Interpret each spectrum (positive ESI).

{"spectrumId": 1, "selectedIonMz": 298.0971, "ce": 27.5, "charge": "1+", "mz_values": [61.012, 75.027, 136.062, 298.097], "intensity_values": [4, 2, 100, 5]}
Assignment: Characteristic ions: 136.062 protonated adenine. Neutral formula C11H15N5O3S ([M+H]+); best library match 5'-methylthioadenosine, SMILES CSCC1OC(n2cnc3c(N)ncnc32)C(O)C1O. Isomers are not excluded. Compound class: Nucleosides, nucleotides, and analogues > 5-deoxyribonucleosides.

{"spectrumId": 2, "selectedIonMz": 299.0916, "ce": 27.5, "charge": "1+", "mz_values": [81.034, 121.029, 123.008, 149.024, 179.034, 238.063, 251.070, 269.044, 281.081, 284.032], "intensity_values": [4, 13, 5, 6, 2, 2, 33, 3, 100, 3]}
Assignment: C17H15O5+; most likely C17H14O5 as [M+H]+. No structure assigned. Class: Flavonoids.
Ranked candidates for C17H14O5 [M+H]+: COc1cc2oc(-c3ccccc3)cc(=O)c2c(O)c1CO (in silico), p=7%; COc1c(CO)c(O)cc2oc(-c3ccccc3)cc(=O)c12 (in silico), p=4%; other, p=89%

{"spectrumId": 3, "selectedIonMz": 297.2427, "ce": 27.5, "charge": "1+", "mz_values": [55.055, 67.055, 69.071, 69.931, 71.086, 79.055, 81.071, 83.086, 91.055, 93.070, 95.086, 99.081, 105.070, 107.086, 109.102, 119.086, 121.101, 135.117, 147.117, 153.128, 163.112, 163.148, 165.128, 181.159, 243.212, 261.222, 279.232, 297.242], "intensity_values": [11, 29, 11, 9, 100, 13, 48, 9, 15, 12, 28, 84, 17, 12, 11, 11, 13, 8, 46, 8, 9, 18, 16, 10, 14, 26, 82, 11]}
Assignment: Composition C18H33O3+; not identified further.

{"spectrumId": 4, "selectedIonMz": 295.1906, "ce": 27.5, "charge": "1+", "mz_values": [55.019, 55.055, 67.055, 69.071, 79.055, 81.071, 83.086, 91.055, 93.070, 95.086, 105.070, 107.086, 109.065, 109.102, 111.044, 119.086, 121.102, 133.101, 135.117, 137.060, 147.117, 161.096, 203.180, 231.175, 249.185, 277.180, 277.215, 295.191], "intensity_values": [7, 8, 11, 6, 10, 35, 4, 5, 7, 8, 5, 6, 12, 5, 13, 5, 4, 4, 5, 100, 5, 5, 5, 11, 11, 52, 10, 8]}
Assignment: C17H27O4+; most likely C17H26O4 as [M+H]+. No structure assigned.

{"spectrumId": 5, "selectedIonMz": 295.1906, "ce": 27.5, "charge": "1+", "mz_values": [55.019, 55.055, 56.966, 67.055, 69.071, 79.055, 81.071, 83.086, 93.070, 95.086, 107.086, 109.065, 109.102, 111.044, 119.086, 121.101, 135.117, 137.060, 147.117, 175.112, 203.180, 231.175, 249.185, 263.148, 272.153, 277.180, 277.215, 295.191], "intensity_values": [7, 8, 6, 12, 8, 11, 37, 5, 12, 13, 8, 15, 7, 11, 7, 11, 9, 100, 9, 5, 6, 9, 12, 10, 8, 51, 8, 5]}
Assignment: C17H27O4+; most likely C17H26O4 as [M+H]+. No structure assigned.

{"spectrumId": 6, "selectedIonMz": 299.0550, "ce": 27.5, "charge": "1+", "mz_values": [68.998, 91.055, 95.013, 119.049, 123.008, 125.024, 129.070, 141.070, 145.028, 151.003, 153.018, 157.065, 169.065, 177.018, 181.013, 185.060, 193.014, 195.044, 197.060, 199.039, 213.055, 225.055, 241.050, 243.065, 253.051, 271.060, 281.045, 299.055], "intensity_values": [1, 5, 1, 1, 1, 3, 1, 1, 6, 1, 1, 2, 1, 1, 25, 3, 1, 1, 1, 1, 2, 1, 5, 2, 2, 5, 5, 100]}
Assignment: Main product ions: 281.045 C16H9O5+, 181.013 C8H5O5+, 145.028 C9H5O2+. Level 3: related to the [M+H]+ ion of Genistein, O=c1c(-c2ccc(O)cc2)coc2cc(O)cc(O)c12, with +CO (+27.9949 Da). That gives C16H10O6 ([M+H]+). The link is tentative.

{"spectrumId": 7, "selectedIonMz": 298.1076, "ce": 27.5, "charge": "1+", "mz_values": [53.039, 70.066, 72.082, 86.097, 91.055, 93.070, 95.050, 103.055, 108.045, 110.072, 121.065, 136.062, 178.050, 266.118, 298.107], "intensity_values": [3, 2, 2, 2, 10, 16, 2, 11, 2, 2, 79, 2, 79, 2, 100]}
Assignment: Fragments: 178.050 C9H8NO3+, 121.065 C8H9O+, 93.070 C7H9+. C17H16NO4+; most likely C17H15NO4 as [M+H]+. No structure assigned.
Ranked candidates for C17H15NO4 [M+H]+: Cc1cc(=O)oc2ccn(CCc3ccc(O)cc3)c(=O)c12, p=39%; other, p=61%

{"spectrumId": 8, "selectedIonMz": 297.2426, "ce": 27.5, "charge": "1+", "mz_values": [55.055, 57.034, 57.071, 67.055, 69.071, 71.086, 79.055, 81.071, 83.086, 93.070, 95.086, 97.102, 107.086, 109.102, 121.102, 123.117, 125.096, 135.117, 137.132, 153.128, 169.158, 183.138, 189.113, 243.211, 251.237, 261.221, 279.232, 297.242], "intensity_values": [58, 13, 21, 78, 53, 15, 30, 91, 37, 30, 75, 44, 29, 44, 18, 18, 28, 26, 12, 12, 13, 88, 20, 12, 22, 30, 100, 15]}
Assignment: Composition C18H33O3+; not identified further.

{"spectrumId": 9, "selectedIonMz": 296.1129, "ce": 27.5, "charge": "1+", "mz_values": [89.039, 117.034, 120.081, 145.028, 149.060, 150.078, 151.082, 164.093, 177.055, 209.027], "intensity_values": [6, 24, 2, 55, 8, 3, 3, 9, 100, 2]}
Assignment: Composition C14H18NO6+; not identified further.

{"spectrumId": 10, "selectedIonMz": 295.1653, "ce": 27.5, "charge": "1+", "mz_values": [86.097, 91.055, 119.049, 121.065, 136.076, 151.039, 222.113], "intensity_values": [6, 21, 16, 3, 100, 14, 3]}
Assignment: H-Tyr-Leu-OH, CC(C)CC(NC(=O)C(N)Cc1ccc(O)cc1)C(=O)O or a close isomer (C15H22N2O4, [M+H]+). Class: Carboxylic acids and derivatives.
Ranked candidates for C15H22N2O4 [M+H]+: H-Tyr-Leu-OH, CC(C)CC(NC(=O)C(N)Cc1ccc(O)cc1)C(=O)O, p=40%; H-Tyr-Ile-OH, CCC(C)C(NC(=O)C(N)Cc1ccc(O)cc1)C(=O)O, p=9%; other, p=51%

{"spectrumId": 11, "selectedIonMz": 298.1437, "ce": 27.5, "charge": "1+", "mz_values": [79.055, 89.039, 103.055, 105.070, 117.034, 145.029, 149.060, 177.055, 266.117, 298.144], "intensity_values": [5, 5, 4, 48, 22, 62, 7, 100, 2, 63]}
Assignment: Composition C18H20NO3+; not identified further.

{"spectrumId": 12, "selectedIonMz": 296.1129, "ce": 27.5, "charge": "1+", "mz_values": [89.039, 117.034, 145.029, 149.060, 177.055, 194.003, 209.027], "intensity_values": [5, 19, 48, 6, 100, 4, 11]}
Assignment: Composition C14H18NO6+; not identified further.

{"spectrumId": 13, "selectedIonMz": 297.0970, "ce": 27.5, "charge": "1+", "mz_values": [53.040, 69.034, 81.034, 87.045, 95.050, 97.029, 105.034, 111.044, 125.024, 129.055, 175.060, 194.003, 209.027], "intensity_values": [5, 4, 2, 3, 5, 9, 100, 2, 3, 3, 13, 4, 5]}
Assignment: C14H17O7+; most likely C14H16O7 as [M+H]+. No structure assigned.
Ranked candidates for C14H16O7 [M+H]+: 3-benzoyloxy-1,4,5-trihydroxycyclohexane-1-carboxylic acid, O=C(OC1CC(O)(C(=O)O)CC(O)C1O)c1ccccc1 (in silico), p=10%; (1,2,3,4-tetrahydroxy-5-oxocyclohexyl)methyl benzoate, O=C(OCC1(O)CC(=O)C(O)C(O)C1O)c1ccccc1, p=4%; other, p=86%

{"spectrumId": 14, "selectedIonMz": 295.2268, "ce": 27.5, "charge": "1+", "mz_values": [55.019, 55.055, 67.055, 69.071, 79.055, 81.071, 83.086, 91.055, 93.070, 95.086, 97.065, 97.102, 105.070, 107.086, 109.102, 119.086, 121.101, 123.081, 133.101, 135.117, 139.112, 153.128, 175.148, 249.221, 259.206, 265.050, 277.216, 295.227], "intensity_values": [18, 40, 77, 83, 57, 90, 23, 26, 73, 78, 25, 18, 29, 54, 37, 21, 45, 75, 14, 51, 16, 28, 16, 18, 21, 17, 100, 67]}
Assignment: Fragment formulas: 277.216 C18H29O2+, 81.071 C6H9+. Composition C18H31O3+; not identified further.

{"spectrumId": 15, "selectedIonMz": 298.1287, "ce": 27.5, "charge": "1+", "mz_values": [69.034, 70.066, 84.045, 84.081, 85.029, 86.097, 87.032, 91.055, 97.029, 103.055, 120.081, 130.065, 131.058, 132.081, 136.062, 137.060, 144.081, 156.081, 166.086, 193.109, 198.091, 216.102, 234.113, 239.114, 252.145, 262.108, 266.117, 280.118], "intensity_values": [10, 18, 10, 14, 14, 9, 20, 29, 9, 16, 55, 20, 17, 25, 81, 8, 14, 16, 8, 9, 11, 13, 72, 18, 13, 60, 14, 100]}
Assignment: Main product ions: 280.118 C14H18NO5+, 262.108 C14H16NO4+, 234.113 C13H16NO3+. C14H20NO6+; most likely C14H19NO6 as [M+H]+. No structure assigned.
Ranked candidates for C14H19NO6 [M+H]+: O=C(O)C(Cc1ccccc1)NCC(=O)C(O)C(O)CO, p=17%; O=C(O)C(Cc1ccccc1)NCC1(O)OCC(O)C1O, p=14%; other, p=69%

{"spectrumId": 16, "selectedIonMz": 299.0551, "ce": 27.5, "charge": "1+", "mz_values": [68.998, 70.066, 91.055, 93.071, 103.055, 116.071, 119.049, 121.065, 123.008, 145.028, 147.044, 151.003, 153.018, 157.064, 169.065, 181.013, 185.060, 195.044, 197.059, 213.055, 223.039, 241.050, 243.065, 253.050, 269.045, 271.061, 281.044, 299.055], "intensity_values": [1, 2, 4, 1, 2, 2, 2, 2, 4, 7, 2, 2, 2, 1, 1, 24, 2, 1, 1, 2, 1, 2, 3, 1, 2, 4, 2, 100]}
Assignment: C16H11O6+; most likely C16H10O6 as [M+H]+. No structure assigned.
Ranked candidates for C16H10O6 [M+H]+: Irisone B, O=c1c(-c2ccccc2O)coc2cc3c(c(O)c12)OCO3, p=14%; other, p=86%

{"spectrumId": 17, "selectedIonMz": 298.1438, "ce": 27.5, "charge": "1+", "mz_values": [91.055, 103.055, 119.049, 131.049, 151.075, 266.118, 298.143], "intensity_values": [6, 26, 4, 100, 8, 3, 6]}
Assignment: Composition C18H20NO3+; not identified further.

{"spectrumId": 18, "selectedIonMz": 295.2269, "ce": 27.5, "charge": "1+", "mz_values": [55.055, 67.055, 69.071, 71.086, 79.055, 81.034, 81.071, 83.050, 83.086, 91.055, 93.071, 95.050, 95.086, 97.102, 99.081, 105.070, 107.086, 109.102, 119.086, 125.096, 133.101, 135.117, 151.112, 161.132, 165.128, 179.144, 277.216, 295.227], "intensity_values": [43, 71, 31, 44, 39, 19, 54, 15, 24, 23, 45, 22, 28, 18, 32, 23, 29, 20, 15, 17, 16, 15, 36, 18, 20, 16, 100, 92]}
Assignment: Composition C18H31O3+; not identified further.

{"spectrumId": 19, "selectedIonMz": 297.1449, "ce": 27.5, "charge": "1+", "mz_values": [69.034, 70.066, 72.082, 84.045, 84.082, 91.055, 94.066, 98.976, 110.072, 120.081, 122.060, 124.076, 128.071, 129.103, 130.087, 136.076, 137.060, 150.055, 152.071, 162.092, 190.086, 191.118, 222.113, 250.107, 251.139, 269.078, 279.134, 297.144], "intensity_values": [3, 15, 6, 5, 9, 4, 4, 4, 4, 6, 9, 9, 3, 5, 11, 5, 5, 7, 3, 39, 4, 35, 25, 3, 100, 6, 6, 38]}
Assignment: Fragment formulas: 251.139 C13H19N2O3+, 222.113 C12H16NO3+, 191.118 C11H15N2O+, 162.092 C10H12NO+. C14H21N2O5+; most likely C14H20N2O5 as [M+H]+. No structure assigned.
Ranked candidates for C14H20N2O5 [M+H]+: NCCCC(NC(Cc1ccc(O)cc1)C(=O)O)C(=O)O, p=36%; other, p=64%

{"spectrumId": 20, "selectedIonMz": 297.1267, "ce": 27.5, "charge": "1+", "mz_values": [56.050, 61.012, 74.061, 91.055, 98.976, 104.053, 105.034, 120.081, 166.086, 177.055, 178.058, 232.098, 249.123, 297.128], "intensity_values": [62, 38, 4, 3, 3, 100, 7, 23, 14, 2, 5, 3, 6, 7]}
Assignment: [M+H]+ of H-Met-Phe-OH (C14H20N2O3S); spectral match. CSCCC(N)C(=O)NC(Cc1ccccc1)C(=O)O Regioisomers cannot be ruled out by MS2. Class: Organic acids and derivatives / Carboxylic acids and derivatives.

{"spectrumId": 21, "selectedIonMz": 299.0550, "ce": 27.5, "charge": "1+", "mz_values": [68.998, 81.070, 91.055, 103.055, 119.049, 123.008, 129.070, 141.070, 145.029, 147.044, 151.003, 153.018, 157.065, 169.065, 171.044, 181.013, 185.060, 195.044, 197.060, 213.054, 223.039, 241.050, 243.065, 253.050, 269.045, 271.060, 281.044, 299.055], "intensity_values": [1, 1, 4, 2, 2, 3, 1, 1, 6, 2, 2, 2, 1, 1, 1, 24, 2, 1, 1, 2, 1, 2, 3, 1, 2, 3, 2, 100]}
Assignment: C16H11O6+; most likely C16H10O6 as [M+H]+. No structure assigned.
Ranked candidates for C16H10O6 [M+H]+: Irisone B, O=c1c(-c2ccccc2O)coc2cc3c(c(O)c12)OCO3, p=14%; other, p=86%

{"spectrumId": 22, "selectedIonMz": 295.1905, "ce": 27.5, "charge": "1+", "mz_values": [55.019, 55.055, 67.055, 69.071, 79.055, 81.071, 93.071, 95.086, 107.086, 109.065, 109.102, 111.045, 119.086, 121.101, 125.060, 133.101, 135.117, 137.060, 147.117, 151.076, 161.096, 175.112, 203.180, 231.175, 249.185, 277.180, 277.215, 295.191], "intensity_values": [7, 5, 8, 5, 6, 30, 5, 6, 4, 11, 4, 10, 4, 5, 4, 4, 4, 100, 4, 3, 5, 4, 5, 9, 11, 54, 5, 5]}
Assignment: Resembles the [M+H-2H2O]+ spectrum of FA 18:2;O3 (m/z 293.2111); the precursor differs by +O -CH2. That gives C17H27O4+. The link is tentative.

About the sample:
Source given for the study: Bassia scoparia
Instrument: Q Exactive
Study: Reference metabolome of Bassia scoparia, several tissues, redundant spectra removed
